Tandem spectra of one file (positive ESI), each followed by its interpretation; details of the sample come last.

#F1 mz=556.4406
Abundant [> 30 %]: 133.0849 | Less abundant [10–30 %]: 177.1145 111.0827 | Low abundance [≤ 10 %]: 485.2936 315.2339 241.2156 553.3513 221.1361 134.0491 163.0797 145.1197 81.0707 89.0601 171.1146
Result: Ion formula C28H62NO9+; adduct and structure open. Likely class: Organooxygen compounds. Observed at 7.2 min.
Fragment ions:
- 89.0601 C4H9O2+
- 133.0849 C6H13O3+
- 177.1145 C11H15NO+•
- 241.2156 C15H29O2+

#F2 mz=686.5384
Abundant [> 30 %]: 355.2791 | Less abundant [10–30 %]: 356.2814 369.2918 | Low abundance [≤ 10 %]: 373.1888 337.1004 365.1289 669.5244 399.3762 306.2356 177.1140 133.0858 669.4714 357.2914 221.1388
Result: Not annotated. Observed at 8.0 min.

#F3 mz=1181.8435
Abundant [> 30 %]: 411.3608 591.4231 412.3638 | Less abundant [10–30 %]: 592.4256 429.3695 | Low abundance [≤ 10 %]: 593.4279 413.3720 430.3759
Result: Ion formula C70H117O14+; adduct and structure open. Likely class: Steroids and steroid derivatives. Observed at 8.3 min.
Fragment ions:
- 411.3608 C29H47O+
- 429.3695 C29H49O2+

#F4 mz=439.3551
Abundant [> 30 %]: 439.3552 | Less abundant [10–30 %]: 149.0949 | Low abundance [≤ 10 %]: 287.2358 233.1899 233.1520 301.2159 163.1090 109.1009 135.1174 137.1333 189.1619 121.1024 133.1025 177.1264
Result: Ion formula C30H47O2+; adduct and structure open. Likely class: Prenol lipids. Observed at 9.6 min.
Fragment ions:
- 109.1009 C8H13+
- 135.1174 C10H15+
- 149.0949 C10H13O+
- 177.1264 C12H17O+
- 233.1520 C15H21O2+
- 233.1899 C16H25O+
- 287.2358 C20H31O+
- 301.2159 C20H29O2+
- 439.3552 C30H47O2+ precursor

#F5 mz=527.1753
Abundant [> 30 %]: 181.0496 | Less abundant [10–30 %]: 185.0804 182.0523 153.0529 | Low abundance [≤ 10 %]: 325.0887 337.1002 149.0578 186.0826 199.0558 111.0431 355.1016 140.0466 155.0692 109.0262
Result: Ion formula C24H31O13+; adduct and structure open. Another ion of the same compound would help confirm this. Observed at 4.0 min.
Fragment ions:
- 181.0496 C9H9O4+
- 185.0804 C9H13O4+

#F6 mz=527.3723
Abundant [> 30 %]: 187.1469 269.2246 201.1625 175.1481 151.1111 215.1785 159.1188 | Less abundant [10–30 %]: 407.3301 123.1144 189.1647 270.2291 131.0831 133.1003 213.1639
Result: Ion formula C33H51O5+; adduct and structure open. Likely class: Prenol lipids. Observed at 9.1 min.
Fragment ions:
- 133.1003 C10H13+
- 151.1111 C10H15O+
- 175.1481 C13H19+
- 187.1469 C14H19+
- 201.1625 C15H21+
- 213.1639 C16H21+
- 215.1785 C16H23+
- 269.2246 C20H29+
- 407.3301 C29H43O+

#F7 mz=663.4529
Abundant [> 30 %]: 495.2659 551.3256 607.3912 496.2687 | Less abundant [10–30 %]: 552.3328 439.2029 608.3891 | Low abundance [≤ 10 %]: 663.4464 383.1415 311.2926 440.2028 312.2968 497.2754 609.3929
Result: [M+H]+ of Tris(2,4-di-tert-butylphenyl)phosphate (C42H63O4P); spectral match. CC(C)(C)c1ccc(OP(=O)(Oc2ccc(C(C)(C)C)cc2C(C)(C)C)Oc2ccc(C(C)(C)C)cc2C(C)(C)C)c(C(C)(C)C)c1. Belongs to Organic acids and derivatives / Organic phosphoric acids and derivatives. Observed at 12.6 min.
Fragment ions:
- 383.1415 C22H24O4P+
- 439.2029 C26H32O4P+
- 495.2659 C30H40O4P+
- 551.3256 C34H48O4P+
- 552.3328 C34H49O4P+•
- 607.3912 C38H56O4P+ (loss of C4H8)
- 663.4464 C42H64O4P+ precursor

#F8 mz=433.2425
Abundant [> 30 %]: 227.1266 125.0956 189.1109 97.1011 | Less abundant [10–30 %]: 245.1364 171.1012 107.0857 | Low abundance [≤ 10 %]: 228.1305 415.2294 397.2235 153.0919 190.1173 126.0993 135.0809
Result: Ion formula probably C21H37O9+. Observed at 5.2 min.
Fragment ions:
- 97.1011 C7H13+
- 107.0857 C8H11+
- 125.0956 C8H13O+
- 135.0809 C9H11O+
- 171.1012 C9H15O3+
- 189.1109 C9H17O4+
- 227.1266 C12H19O4+
- 245.1364 C12H21O5+
- 415.2294 C21H35O8+ (loss of H2O)

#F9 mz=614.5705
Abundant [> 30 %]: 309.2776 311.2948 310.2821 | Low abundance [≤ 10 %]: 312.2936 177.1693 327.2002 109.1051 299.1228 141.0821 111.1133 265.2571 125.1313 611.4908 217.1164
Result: Ion formula C37H76NO5+; adduct and structure open. Observed at 11.5 min.
Fragment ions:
- 309.2776 C20H37O2+
- 311.2948 C20H39O2+

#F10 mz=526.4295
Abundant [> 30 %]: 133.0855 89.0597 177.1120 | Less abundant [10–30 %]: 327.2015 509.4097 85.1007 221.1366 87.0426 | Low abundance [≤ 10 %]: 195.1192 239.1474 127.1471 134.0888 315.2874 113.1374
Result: Ion C27H60NO8+, likely [M+NH4]+ of C27H56O8; structure open. Likely class: Organooxygen compounds. Observed at 7.4 min.
Chance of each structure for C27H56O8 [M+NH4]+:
- CCCCCCCCCCCCCOCCOCCOCCOCCOCCOCCOCCO: 0.19
- CCCCCCCCCCCC(C)OCCOCCOCCOCCOCCOCCOCCO (in silico): 0.10
- other: 0.71
Fragment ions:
- 85.1007 C6H13+
- 127.1471 C9H19+
- 239.1474 C10H23O6+
- 327.2015 C14H31O8+

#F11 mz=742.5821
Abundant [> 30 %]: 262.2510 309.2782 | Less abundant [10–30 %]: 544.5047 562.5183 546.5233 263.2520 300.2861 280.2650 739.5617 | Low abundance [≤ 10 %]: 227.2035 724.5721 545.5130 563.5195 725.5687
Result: Ion C42H80NO9+, likely [M+H]+ of C42H79NO9; structure open. Likely class: Sphingolipids. Observed at 10.8 min.
Fragment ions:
- 262.2510 C18H32N+
- 309.2782 C20H37O2+
- 545.5130 C33H69O5+
- 546.5233 C36H68NO2+
- 562.5183 C36H68NO3+
- 724.5721 C42H78NO8+ (loss of H2O)

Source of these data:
Source: Homo sapiens
Instrument: maXis
Study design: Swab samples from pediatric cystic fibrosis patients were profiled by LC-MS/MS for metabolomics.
Clinical group: pediatric cystic fibrosis
Method: maXis LC-MS/MS
Study: Pediatric CF samples
Tags: Cystic fibrosis, pediatric
